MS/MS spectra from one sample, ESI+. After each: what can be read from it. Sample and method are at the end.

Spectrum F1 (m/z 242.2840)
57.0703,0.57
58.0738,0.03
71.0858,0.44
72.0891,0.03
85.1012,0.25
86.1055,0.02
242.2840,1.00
The ion is C16H36N+. Elutes at 238 s.
Peak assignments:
- m/z 242.2840 C16H36N+ (precursor)
- m/z 85.1012 C6H13+
- m/z 71.0858 C5H11+
- m/z 57.0703 C4H9+

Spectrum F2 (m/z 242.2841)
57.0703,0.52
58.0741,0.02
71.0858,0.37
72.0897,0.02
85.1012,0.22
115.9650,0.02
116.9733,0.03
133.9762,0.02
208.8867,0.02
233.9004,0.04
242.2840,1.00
The ion is C16H36N+. Elutes at 289 s.
Peak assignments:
- m/z 242.2840 C16H36N+ (precursor)
- m/z 85.1012 C6H13+
- m/z 71.0858 C5H11+
- m/z 57.0703 C4H9+

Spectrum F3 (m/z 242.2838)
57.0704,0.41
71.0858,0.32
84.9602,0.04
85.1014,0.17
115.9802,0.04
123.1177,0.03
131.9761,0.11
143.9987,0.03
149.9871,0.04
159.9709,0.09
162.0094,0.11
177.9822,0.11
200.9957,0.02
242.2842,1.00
The ion is C16H36N+. Elutes at 185 s.
Peak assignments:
- m/z 242.2842 C16H36N+ (precursor)
- m/z 85.1014 C6H13+
- m/z 71.0858 C5H11+
- m/z 57.0704 C4H9+

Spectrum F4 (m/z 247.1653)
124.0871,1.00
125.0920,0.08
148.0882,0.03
Unknown. Elutes at 197 s.

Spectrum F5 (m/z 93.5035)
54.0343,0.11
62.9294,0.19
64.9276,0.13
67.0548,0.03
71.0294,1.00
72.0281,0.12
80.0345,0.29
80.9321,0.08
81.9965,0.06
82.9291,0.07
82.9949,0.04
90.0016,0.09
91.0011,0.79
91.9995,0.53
Unknown. Elutes at 288 s.

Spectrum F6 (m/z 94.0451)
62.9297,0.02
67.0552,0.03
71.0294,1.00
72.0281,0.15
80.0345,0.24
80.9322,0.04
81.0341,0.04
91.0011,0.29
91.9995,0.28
No annotation. Elutes at 217 s.

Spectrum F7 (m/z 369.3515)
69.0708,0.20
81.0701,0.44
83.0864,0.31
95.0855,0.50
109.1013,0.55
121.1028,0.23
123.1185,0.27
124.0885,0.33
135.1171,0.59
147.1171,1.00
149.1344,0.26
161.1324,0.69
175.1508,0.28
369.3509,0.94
The ion is C27H45+. Likely class: Steroids and steroid derivatives. Elutes at 297 s.
Peak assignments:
- m/z 369.3509 C27H45+ (precursor)
- m/z 161.1324 C12H17+
- m/z 147.1171 C11H15+
- m/z 135.1171 C10H15+
- m/z 109.1013 C8H13+
- m/z 95.0855 C7H11+
- m/z 83.0864 C6H11+
- m/z 81.0701 C6H9+
- m/z 69.0708 C5H9+

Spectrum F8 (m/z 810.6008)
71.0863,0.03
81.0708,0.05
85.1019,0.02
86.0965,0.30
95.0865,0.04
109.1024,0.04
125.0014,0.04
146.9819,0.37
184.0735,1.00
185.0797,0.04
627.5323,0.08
The ion is C44H86NNaO8P+. Likely class: Glycerophospholipids. Elutes at 283 s.
Peak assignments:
- m/z 146.9819 C2H5NaO4P+
- m/z 86.0965 C5H12N+
- m/z 81.0708 C6H9+

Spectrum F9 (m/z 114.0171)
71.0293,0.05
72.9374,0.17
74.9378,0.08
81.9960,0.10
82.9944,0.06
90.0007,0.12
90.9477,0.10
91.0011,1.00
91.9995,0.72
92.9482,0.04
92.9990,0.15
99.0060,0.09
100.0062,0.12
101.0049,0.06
Not annotated. Elutes at 266 s.

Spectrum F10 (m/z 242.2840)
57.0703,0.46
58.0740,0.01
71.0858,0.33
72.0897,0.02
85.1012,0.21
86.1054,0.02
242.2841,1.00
The ion is C16H36N+. Elutes at 248 s.
Peak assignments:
- m/z 242.2841 C16H36N+ (precursor)
- m/z 85.1012 C6H13+
- m/z 71.0858 C5H11+
- m/z 57.0703 C4H9+

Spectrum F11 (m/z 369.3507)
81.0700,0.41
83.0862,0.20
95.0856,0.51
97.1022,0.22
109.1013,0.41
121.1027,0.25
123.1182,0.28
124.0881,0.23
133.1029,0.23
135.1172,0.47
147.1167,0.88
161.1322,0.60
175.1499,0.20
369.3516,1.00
The ion is C27H45+. Likely class: Steroids and steroid derivatives. Elutes at 285 s.
Peak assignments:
- m/z 369.3516 C27H45+ (precursor)
- m/z 161.1322 C12H17+
- m/z 147.1167 C11H15+
- m/z 135.1172 C10H15+
- m/z 109.1013 C8H13+
- m/z 97.1022 C7H13+
- m/z 95.0856 C7H11+
- m/z 83.0862 C6H11+
- m/z 81.0700 C6H9+

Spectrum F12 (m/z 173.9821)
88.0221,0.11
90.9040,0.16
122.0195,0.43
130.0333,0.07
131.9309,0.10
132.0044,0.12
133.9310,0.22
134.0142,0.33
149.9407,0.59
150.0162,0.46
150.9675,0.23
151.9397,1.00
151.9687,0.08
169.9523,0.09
No annotation. Elutes at 208 s.

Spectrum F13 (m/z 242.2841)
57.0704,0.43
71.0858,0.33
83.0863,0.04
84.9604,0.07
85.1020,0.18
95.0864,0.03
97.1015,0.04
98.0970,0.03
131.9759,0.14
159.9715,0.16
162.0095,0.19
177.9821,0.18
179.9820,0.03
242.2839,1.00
The ion is C16H36N+. Elutes at 175 s.
Peak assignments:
- m/z 242.2839 C16H36N+ (precursor)
- m/z 97.1015 C7H13+
- m/z 85.1020 C6H13+
- m/z 83.0863 C6H11+
- m/z 71.0858 C5H11+
- m/z 57.0704 C4H9+

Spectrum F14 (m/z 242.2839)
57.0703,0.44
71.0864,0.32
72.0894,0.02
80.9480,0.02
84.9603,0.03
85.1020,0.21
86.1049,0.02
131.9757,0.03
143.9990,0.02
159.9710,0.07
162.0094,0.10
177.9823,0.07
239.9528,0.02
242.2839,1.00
The ion is C16H36N+. Elutes at 206 s.
Peak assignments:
- m/z 242.2839 C16H36N+ (precursor)
- m/z 85.1020 C6H13+
- m/z 71.0864 C5H11+
- m/z 57.0703 C4H9+

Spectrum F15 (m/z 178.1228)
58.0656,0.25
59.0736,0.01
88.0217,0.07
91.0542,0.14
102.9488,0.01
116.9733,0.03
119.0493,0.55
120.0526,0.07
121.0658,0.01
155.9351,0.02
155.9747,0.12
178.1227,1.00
The ion is C11H16NO+. Elutes at 218 s.
Possible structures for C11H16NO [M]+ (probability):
- (3-formylphenyl)methyl-trimethylazanium, C[N+](C)(C)Cc1cccc(C=O)c1, p=34%
- (2-formylphenyl)methyl-trimethylazanium, C[N+](C)(C)Cc1ccccc1C=O, p=27%
- trimethyl(phenacyl)azanium, C[N+](C)(C)CC(=O)c1ccccc1, p=16%
- (4-formylphenyl)methyl-trimethylazanium, C[N+](C)(C)Cc1ccc(C=O)cc1, p=4%
- something else, p=19%
Peak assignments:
- m/z 178.1227 C11H16NO+ (precursor)
- m/z 119.0493 C8H7O+
- m/z 91.0542 C7H7+
- m/z 58.0656 C3H8N+

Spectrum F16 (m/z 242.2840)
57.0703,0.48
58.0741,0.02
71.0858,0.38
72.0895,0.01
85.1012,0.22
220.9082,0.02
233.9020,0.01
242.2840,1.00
The ion is C16H36N+. Elutes at 258 s.
Peak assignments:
- m/z 242.2840 C16H36N+ (precursor)
- m/z 85.1012 C6H13+
- m/z 71.0858 C5H11+
- m/z 57.0703 C4H9+

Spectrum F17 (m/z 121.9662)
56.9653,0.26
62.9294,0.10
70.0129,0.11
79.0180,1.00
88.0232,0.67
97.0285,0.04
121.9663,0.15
No annotation. Elutes at 233 s.

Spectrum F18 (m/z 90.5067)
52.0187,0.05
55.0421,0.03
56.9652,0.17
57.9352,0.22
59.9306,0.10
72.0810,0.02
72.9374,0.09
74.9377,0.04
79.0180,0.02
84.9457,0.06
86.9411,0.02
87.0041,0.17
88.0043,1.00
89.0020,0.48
Not annotated. Elutes at 298 s.

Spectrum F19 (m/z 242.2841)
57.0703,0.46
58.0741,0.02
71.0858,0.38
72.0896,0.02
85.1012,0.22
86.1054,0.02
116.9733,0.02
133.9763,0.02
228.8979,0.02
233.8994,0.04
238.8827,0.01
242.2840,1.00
The ion is C16H36N+. Elutes at 300 s.
Peak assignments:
- m/z 242.2840 C16H36N+ (precursor)
- m/z 85.1012 C6H13+
- m/z 71.0858 C5H11+
- m/z 57.0703 C4H9+

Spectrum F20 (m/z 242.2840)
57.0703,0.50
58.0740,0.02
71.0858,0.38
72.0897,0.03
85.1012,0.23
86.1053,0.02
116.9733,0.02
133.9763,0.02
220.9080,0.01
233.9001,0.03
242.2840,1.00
The ion is C16H36N+. Likely class: Organonitrogen compounds. Elutes at 279 s.
Peak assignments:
- m/z 242.2840 C16H36N+ (precursor)
- m/z 85.1012 C6H13+
- m/z 71.0858 C5H11+
- m/z 57.0703 C4H9+

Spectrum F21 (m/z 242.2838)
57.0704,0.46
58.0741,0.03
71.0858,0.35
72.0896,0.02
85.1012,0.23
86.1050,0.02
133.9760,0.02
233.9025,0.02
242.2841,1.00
The ion is C16H36N+. Likely class: Organonitrogen compounds. Elutes at 269 s.
Peak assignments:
- m/z 242.2841 C16H36N+ (precursor)
- m/z 85.1012 C6H13+
- m/z 71.0858 C5H11+
- m/z 57.0704 C4H9+

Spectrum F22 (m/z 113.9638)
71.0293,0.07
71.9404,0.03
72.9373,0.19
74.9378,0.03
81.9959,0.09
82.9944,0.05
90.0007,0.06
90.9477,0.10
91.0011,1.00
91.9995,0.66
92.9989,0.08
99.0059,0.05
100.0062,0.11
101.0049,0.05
Not annotated. Elutes at 246 s.

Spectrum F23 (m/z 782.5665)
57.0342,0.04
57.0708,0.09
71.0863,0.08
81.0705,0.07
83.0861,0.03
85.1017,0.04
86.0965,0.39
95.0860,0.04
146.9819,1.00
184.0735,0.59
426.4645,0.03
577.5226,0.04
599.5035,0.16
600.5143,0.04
Tentative composition C42H82NNaO8P+. Elutes at 306 s.
Peak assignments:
- m/z 146.9819 C2H5NaO4P+
- m/z 95.0860 C7H11+
- m/z 86.0965 C5H12N+
- m/z 81.0705 C6H9+
- m/z 71.0863 C5H11+
- m/z 57.0708 C4H9+

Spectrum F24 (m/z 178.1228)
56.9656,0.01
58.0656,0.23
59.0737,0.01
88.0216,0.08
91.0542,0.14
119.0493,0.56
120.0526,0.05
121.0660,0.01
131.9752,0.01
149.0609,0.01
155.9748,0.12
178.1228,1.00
The ion is C11H16NO+. Elutes at 198 s.
Possible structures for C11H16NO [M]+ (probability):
- (3-formylphenyl)methyl-trimethylazanium, C[N+](C)(C)Cc1cccc(C=O)c1, p=34%
- (2-formylphenyl)methyl-trimethylazanium, C[N+](C)(C)Cc1ccccc1C=O, p=27%
- trimethyl(phenacyl)azanium, C[N+](C)(C)CC(=O)c1ccccc1, p=16%
- (4-formylphenyl)methyl-trimethylazanium, C[N+](C)(C)Cc1ccc(C=O)cc1, p=4%
- something else, p=19%
Peak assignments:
- m/z 178.1228 C11H16NO+ (precursor)
- m/z 119.0493 C8H7O+
- m/z 91.0542 C7H7+
- m/z 58.0656 C3H8N+

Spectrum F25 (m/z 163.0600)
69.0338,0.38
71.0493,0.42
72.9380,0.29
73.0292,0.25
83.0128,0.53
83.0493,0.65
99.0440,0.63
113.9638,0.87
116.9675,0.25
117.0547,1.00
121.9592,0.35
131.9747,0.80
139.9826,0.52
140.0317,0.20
The ion is C6H11O5+. Elutes at 195 s.
Peak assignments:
- m/z 117.0547 C5H9O3+
- m/z 99.0440 C5H7O2+
- m/z 83.0493 C5H7O+
- m/z 83.0128 C4H3O2+
- m/z 73.0292 C3H5O2+
- m/z 71.0493 C4H7O+
- m/z 69.0338 C4H5O+

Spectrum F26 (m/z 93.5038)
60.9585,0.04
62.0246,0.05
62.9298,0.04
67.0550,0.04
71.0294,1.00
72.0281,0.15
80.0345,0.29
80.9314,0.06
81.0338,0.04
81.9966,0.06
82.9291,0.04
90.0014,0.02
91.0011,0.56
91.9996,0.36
No annotation. Elutes at 237 s.

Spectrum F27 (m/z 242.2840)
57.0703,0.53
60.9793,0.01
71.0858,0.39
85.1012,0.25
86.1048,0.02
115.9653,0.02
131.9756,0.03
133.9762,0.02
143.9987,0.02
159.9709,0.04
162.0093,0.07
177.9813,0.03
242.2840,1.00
The ion is C16H36N+. Elutes at 217 s.
Peak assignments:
- m/z 242.2840 C16H36N+ (precursor)
- m/z 85.1012 C6H13+
- m/z 71.0858 C5H11+
- m/z 57.0703 C4H9+

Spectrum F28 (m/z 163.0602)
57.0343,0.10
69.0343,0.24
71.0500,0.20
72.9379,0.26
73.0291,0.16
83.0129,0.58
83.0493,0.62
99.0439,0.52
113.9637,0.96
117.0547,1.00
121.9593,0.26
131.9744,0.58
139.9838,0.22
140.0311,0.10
The ion is C6H11O5+. Elutes at 223 s.
Peak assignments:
- m/z 117.0547 C5H9O3+
- m/z 99.0439 C5H7O2+
- m/z 83.0493 C5H7O+
- m/z 83.0129 C4H3O2+
- m/z 73.0291 C3H5O2+
- m/z 71.0500 C4H7O+
- m/z 69.0343 C4H5O+
- m/z 57.0343 C3H5O+

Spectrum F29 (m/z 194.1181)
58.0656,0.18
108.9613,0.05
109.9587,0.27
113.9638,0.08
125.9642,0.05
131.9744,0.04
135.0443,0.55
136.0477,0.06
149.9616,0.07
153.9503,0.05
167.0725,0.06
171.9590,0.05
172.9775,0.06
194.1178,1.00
The ion is C11H16NO2+. Elutes at 294 s.
Possible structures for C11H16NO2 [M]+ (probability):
- (4-carboxyphenyl)methyl-trimethylazanium, C[N+](C)(C)Cc1ccc(C(=O)O)cc1, p=22%
- (3-carboxyphenyl)methyl-trimethylazanium, C[N+](C)(C)Cc1cccc(C(=O)O)c1, p=6%
- something else, p=72%
Peak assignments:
- m/z 194.1178 C11H16NO2+ (precursor)
- m/z 135.0443 C8H7O2+
- m/z 58.0656 C3H8N+

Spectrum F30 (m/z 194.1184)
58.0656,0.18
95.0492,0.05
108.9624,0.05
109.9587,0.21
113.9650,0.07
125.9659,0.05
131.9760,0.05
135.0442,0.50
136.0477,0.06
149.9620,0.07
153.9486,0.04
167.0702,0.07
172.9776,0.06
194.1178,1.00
The ion is C11H16NO2+. Elutes at 305 s.
Possible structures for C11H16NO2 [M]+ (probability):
- (4-carboxyphenyl)methyl-trimethylazanium, C[N+](C)(C)Cc1ccc(C(=O)O)cc1, p=22%
- (3-carboxyphenyl)methyl-trimethylazanium, C[N+](C)(C)Cc1cccc(C(=O)O)c1, p=6%
- something else, p=72%
Peak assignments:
- m/z 194.1178 C11H16NO2+ (precursor)
- m/z 135.0442 C8H7O2+
- m/z 95.0492 C6H7O+
- m/z 58.0656 C3H8N+

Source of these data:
Mass spectrometer: Q-Exactive
Run type: blank
Method: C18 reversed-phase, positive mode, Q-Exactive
Project: Mouse Blood Metabolites
